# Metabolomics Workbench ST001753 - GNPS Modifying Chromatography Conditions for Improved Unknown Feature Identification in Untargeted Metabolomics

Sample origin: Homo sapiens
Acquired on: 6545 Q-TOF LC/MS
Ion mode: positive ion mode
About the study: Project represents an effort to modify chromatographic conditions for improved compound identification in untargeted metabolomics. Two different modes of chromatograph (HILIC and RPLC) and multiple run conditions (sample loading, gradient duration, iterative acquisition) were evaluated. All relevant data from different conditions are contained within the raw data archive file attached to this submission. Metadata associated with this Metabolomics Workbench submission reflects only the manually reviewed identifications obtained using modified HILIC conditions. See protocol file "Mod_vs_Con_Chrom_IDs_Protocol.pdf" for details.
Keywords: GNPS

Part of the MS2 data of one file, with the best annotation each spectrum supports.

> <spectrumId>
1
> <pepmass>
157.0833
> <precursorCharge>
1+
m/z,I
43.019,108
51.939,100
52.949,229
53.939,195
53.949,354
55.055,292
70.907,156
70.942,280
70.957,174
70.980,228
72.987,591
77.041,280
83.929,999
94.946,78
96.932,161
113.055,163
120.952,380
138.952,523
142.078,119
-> No confident match or formula.

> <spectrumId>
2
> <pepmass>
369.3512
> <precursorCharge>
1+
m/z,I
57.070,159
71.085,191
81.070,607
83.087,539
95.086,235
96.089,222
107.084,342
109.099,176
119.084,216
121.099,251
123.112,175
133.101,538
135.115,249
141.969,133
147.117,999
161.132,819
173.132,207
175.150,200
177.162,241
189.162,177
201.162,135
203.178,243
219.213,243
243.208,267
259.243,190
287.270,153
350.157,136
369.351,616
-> Composition C27H45+; not identified further. Class: Steroids and steroid derivatives. (p = 1.00).
Fragment ions: m/z 369.351 precursor; m/z 203.178 C15H23+; m/z 177.162 C13H21+; m/z 173.132 C13H17+; m/z 161.132 C12H17+; m/z 147.117 C11H15+; m/z 133.101 C10H13+; m/z 107.084 C8H11+; m/z 95.086 C7H11+; m/z 81.070 C6H9+; m/z 71.085 C5H11+; m/z 57.070 C4H9+
Chance of each structure for C27H46O [M+H-H2O]+: Cholesterol, CC(C)CCCC(C)C1CCC2C3CC=C4CC(O)CCC4(C)C3CCC12C 24%; Allocholesterol, CC(C)CCCC(C)C1CCC2C3CCC4=CC(O)CCC4(C)C3CCC12C 4%; CC(C)CCCC(C)C1CCC2C3C(O)CC4=CCCCC4(C)C3CCC12C 4%; not listed 68%

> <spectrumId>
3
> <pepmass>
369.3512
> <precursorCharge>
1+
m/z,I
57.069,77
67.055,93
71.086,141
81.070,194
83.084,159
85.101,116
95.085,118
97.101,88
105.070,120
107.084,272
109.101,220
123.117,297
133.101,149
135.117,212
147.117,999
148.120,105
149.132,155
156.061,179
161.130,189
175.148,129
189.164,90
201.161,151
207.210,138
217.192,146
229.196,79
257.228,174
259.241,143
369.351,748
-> Composition C27H45+; not identified further. (p = 1.00).
Fragment ions: m/z 369.351 precursor; m/z 259.241 C19H31+; m/z 207.210 C15H27+; m/z 189.164 C14H21+; m/z 175.148 C13H19+; m/z 149.132 C11H17+; m/z 147.117 C11H15+; m/z 135.117 C10H15+; m/z 133.101 C10H13+; m/z 123.117 C9H15+; m/z 109.101 C8H13+; m/z 105.070 C8H9+; m/z 97.101 C7H13+; m/z 95.085 C7H11+; m/z 85.101 C6H13+; m/z 81.070 C6H9+; m/z 71.086 C5H11+; m/z 67.055 C5H7+

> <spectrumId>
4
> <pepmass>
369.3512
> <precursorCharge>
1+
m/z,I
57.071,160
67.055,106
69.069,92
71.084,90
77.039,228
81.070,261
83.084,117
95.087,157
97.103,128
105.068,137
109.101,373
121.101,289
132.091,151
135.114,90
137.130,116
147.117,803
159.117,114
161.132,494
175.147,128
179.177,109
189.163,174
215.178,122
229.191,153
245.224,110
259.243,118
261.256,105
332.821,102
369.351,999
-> Composition C27H45+; not identified further. (p = 1.00).
Fragment ions: m/z 369.351 precursor; m/z 261.256 C19H33+; m/z 215.178 C16H23+; m/z 189.163 C14H21+; m/z 175.147 C13H19+; m/z 161.132 C12H17+; m/z 147.117 C11H15+; m/z 121.101 C9H13+; m/z 109.101 C8H13+; m/z 81.070 C6H9+; m/z 77.039 C6H5+; m/z 69.069 C5H9+; m/z 57.071 C4H9+
Chance of each structure for C27H46O [M+H-H2O]+: Cholesterol, CC(C)CCCC(C)C1CCC2C3CC=C4CC(O)CCC4(C)C3CCC12C 26%; 5alpha-cholest-7-en-3beta-ol, CC(C)CCCC(C)C1CCC2C3=CCC4CC(O)CCC4(C)C3CCC21C 6%; CC(C)CCCC(C)C1CCC2C3C(O)CC4=CCCCC4(C)C3CCC12C 5%; not listed 63%

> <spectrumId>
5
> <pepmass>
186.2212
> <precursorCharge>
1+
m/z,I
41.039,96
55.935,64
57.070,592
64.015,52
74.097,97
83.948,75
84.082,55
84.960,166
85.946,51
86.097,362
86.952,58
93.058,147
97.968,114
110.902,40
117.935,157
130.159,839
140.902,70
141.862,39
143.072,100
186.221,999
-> Composition C12H28N+; not identified further. Class: Organonitrogen compounds. (p = 1.00).
Fragment ions: m/z 186.221 precursor; m/z 130.159 C8H20N+; m/z 86.097 C5H12N+; m/z 74.097 C4H12N+; m/z 57.070 C4H9+; m/z 41.039 C3H5+

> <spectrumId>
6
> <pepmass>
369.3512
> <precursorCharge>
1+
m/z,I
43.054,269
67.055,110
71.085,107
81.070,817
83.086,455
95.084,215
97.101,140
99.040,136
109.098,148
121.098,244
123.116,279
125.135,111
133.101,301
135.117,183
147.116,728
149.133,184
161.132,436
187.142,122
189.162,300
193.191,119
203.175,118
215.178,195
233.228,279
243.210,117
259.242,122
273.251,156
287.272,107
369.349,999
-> Composition C27H45+; not identified further. Class: Steroids and steroid derivatives. (p = 1.00).
Fragment ions: m/z 369.349 precursor; m/z 287.272 C21H35+; m/z 259.242 C19H31+; m/z 243.210 C18H27+; m/z 215.178 C16H23+; m/z 161.132 C12H17+; m/z 149.133 C11H17+; m/z 147.116 C11H15+; m/z 135.117 C10H15+; m/z 133.101 C10H13+; m/z 123.116 C9H15+; m/z 97.101 C7H13+; m/z 83.086 C6H11+; m/z 81.070 C6H9+; m/z 71.085 C5H11+; m/z 67.055 C5H7+; m/z 43.054 C3H7+

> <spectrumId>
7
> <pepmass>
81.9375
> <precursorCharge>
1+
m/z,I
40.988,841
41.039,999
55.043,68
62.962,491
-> Unassigned.

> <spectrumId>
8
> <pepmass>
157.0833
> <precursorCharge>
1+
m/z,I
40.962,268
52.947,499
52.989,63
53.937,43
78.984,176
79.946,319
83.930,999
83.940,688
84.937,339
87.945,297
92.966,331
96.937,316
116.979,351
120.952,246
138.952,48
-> No confident match or formula.

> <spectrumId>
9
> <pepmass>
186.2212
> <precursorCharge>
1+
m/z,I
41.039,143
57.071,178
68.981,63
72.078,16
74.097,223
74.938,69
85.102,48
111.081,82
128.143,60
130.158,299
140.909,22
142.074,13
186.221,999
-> Composition C12H28N+; not identified further. Class: Organonitrogen compounds. (p = 1.00).
Fragment ions: m/z 186.221 precursor; m/z 130.158 C8H20N+; m/z 128.143 C8H18N+; m/z 85.102 C6H13+; m/z 74.097 C4H12N+; m/z 57.071 C4H9+; m/z 41.039 C3H5+

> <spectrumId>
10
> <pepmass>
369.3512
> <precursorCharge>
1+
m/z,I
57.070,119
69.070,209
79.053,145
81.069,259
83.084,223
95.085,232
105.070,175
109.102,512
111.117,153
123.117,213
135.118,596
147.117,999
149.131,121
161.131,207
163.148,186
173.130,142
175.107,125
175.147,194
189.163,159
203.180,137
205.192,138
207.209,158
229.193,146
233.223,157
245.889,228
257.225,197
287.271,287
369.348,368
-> Composition C27H45+; not identified further. Class: Steroids and steroid derivatives. (p = 0.99).
Fragment ions: m/z 369.348 precursor; m/z 257.225 C19H29+; m/z 203.180 C15H23+; m/z 189.163 C14H21+; m/z 175.147 C13H19+; m/z 163.148 C12H19+; m/z 147.117 C11H15+; m/z 123.117 C9H15+; m/z 111.117 C8H15+; m/z 105.070 C8H9+; m/z 95.085 C7H11+; m/z 83.084 C6H11+; m/z 81.069 C6H9+; m/z 69.070 C5H9+; m/z 57.070 C4H9+
Chance of each structure: Cholesterol, CC(C)CCCC(C)C1CCC2C3CC=C4CC(O)CCC4(C)C3CCC12C as [M+H-H2O]+ 22%; 5alpha-cholest-7-en-3beta-ol, CC(C)CCCC(C)C1CCC2C3=CCC4CC(O)CCC4(C)C3CCC21C as [M+H-H2O]+ 7%; CC(C)CCCC(C)C1CCC2C3C(CCC12C)C1(C)CCC=CC12CC32 as [M+H]+ 6%; CC(C)=CCCC(C)C1CCC2C3CC=C4CCCCC4(C)C3CCC12C as [M+H]+ 4%; not listed 61%

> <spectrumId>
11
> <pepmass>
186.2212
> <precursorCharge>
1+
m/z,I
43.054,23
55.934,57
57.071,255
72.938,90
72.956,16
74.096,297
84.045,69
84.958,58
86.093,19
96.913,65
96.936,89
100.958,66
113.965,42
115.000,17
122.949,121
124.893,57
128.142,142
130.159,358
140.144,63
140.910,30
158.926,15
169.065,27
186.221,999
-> Composition C12H28N+; not identified further. Class: Organonitrogen compounds. (p = 0.99).
Fragment ions: m/z 186.221 precursor; m/z 130.159 C8H20N+; m/z 128.142 C8H18N+; m/z 74.096 C4H12N+; m/z 57.071 C4H9+; m/z 43.054 C3H7+

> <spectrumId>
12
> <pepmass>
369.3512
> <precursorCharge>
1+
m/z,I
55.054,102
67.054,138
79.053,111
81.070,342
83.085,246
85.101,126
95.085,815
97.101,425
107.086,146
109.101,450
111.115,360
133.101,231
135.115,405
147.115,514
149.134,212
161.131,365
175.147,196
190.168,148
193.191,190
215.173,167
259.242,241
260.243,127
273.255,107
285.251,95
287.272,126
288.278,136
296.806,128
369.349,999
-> Composition C27H45+; not identified further. (p = 1.00).
Fragment ions: m/z 369.349 precursor; m/z 287.272 C21H35+; m/z 259.242 C19H31+; m/z 175.147 C13H19+; m/z 133.101 C10H13+; m/z 109.101 C8H13+; m/z 107.086 C8H11+; m/z 97.101 C7H13+; m/z 95.085 C7H11+; m/z 85.101 C6H13+; m/z 83.085 C6H11+; m/z 81.070 C6H9+; m/z 79.053 C6H7+; m/z 67.054 C5H7+; m/z 55.054 C4H7+
Chance of each structure: Cholesterol, CC(C)CCCC(C)C1CCC2C3CC=C4CC(O)CCC4(C)C3CCC12C as [M+H-H2O]+ 10%; Cholesta-3,5-diene, CC(C)CCCC(C)C1CCC2C3CC=C4C=CCCC4(C)C3CCC12C as [M+H]+ 4%; 5alpha-cholest-7-en-3beta-ol, CC(C)CCCC(C)C1CCC2C3=CCC4CC(O)CCC4(C)C3CCC21C as [M+H-H2O]+ 4%; not listed 82%

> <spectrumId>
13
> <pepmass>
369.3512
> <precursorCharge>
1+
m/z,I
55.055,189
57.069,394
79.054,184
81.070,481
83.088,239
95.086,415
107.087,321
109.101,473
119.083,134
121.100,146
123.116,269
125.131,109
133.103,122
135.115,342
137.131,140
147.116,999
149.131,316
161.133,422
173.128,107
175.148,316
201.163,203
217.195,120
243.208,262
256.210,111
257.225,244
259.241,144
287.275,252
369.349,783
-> Composition C27H45+; not identified further. (p = 1.00).
Fragment ions: m/z 369.349 precursor; m/z 259.241 C19H31+; m/z 257.225 C19H29+; m/z 217.195 C16H25+; m/z 201.163 C15H21+; m/z 175.148 C13H19+; m/z 161.133 C12H17+; m/z 147.116 C11H15+; m/z 123.116 C9H15+; m/z 109.101 C8H13+; m/z 81.070 C6H9+; m/z 79.054 C6H7+; m/z 57.069 C4H9+; m/z 55.055 C4H7+

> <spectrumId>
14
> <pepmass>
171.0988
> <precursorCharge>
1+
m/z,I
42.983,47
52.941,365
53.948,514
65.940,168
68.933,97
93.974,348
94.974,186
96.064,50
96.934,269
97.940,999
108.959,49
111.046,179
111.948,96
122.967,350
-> Unassigned.

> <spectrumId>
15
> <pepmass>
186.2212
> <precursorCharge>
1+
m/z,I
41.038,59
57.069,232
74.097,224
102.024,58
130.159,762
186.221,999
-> Composition C12H28N+; not identified further. Class: Organonitrogen compounds. (p = 1.00).
Fragment ions: m/z 186.221 precursor; m/z 130.159 C8H20N+; m/z 74.097 C4H12N+; m/z 57.069 C4H9+; m/z 41.038 C3H5+

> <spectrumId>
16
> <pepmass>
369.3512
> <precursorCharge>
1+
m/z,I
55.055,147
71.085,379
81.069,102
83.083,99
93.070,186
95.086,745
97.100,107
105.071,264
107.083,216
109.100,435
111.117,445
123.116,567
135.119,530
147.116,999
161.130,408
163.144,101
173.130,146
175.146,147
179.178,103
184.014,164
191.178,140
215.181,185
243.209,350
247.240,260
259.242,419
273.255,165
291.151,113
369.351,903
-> Composition C27H45+; not identified further. (p = 1.00).
Fragment ions: m/z 369.351 precursor; m/z 259.242 C19H31+; m/z 191.178 C14H23+; m/z 147.116 C11H15+; m/z 123.116 C9H15+; m/z 111.117 C8H15+; m/z 109.100 C8H13+; m/z 95.086 C7H11+; m/z 93.070 C7H9+; m/z 81.069 C6H9+; m/z 71.085 C5H11+; m/z 55.055 C4H7+

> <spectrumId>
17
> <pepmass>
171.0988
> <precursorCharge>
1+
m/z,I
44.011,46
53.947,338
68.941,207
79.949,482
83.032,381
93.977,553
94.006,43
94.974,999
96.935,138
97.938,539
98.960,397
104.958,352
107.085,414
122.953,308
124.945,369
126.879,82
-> No confident match or formula.

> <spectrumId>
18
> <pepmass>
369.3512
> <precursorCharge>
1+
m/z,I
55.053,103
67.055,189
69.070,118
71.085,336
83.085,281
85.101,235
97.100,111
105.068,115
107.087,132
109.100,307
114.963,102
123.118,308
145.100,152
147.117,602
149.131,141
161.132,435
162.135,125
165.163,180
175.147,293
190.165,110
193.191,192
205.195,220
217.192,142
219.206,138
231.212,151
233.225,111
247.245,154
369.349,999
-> Composition C27H45+; not identified further. (p = 0.99).
Fragment ions: m/z 369.349 precursor; m/z 233.225 C17H29+; m/z 205.195 C15H25+; m/z 165.163 C12H21+; m/z 161.132 C12H17+; m/z 147.117 C11H15+; m/z 97.100 C7H13+; m/z 85.101 C6H13+; m/z 83.085 C6H11+; m/z 71.085 C5H11+; m/z 69.070 C5H9+; m/z 67.055 C5H7+; m/z 55.053 C4H7+
Chance of each structure: Cholesterol, CC(C)CCCC(C)C1CCC2C3CC=C4CC(O)CCC4(C)C3CCC12C as [M+H-H2O]+ 22%; 9,10-seco-5,7,10(19)-cholestatriene, C=C1CCCCC1=CC=C1CCCC2(C)C1CCC2C(C)CCCC(C)C as [M+H]+ 12%; CC(C)=CCCC(C)C1CCC2C3CC=C4CCCCC4(C)C3CCC12C as [M+H]+ 10%; C=C(CCCC(C)C)C1CCC2C3CC=C4CCCCC4(C)C3CCC12C as [M+H]+ 5%; CC(C)C=CCC(C)C1CCC2C3CC=C4CCCCC4(C)C3CCC12C as [M+H]+ 4%; not listed 47%

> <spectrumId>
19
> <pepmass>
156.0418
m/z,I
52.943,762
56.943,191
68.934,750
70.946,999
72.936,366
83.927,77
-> No annotation.

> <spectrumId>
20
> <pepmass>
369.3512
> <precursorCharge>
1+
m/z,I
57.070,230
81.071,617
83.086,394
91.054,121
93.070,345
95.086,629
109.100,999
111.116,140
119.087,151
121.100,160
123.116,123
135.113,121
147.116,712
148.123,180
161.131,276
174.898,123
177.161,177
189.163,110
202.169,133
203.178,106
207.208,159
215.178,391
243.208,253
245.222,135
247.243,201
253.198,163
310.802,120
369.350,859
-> Composition C27H45+; not identified further. Class: Steroids and steroid derivatives. (p = 0.99).
Fragment ions: m/z 369.350 precursor; m/z 215.178 C16H23+; m/z 189.163 C14H21+; m/z 161.131 C12H17+; m/z 147.116 C11H15+; m/z 123.116 C9H15+; m/z 121.100 C9H13+; m/z 111.116 C8H15+; m/z 109.100 C8H13+; m/z 95.086 C7H11+; m/z 93.070 C7H9+; m/z 91.054 C7H7+; m/z 83.086 C6H11+; m/z 81.071 C6H9+; m/z 57.070 C4H9+
Chance of each structure for C27H46O [M+H-H2O]+: Cholesterol, CC(C)CCCC(C)C1CCC2C3CC=C4CC(O)CCC4(C)C3CCC12C 26%; 5alpha-cholest-7-en-3beta-ol, CC(C)CCCC(C)C1CCC2C3=CCC4CC(O)CCC4(C)C3CCC21C 6%; Cholest-14-en-3-ol, CC(C)CCCC(C)C1CC=C2C3CCC4CC(O)CCC4(C)C3CCC21C 5%; not listed 63%

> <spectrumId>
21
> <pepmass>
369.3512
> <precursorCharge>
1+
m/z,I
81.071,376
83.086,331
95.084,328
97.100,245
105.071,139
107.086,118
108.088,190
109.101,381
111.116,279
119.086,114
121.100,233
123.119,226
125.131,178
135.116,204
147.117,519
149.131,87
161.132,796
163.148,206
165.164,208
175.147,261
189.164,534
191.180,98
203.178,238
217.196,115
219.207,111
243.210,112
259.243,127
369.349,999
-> Composition C27H45+; not identified further. Class: Steroids and steroid derivatives. (p = 1.00).
Fragment ions: m/z 369.349 precursor; m/z 243.210 C18H27+; m/z 203.178 C15H23+; m/z 189.164 C14H21+; m/z 175.147 C13H19+; m/z 165.164 C12H21+; m/z 163.148 C12H19+; m/z 161.132 C12H17+; m/z 147.117 C11H15+; m/z 135.116 C10H15+; m/z 125.131 C9H17+; m/z 121.100 C9H13+; m/z 119.086 C9H11+; m/z 111.116 C8H15+; m/z 109.101 C8H13+; m/z 107.086 C8H11+; m/z 95.084 C7H11+; m/z 83.086 C6H11+

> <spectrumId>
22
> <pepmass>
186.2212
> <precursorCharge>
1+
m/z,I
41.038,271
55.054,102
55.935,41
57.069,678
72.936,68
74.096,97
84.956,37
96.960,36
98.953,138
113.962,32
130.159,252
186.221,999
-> Composition C12H28N+; not identified further. (p = 1.00).
Fragment ions: m/z 186.221 precursor; m/z 130.159 C8H20N+; m/z 74.096 C4H12N+; m/z 57.069 C4H9+; m/z 55.054 C4H7+; m/z 41.038 C3H5+
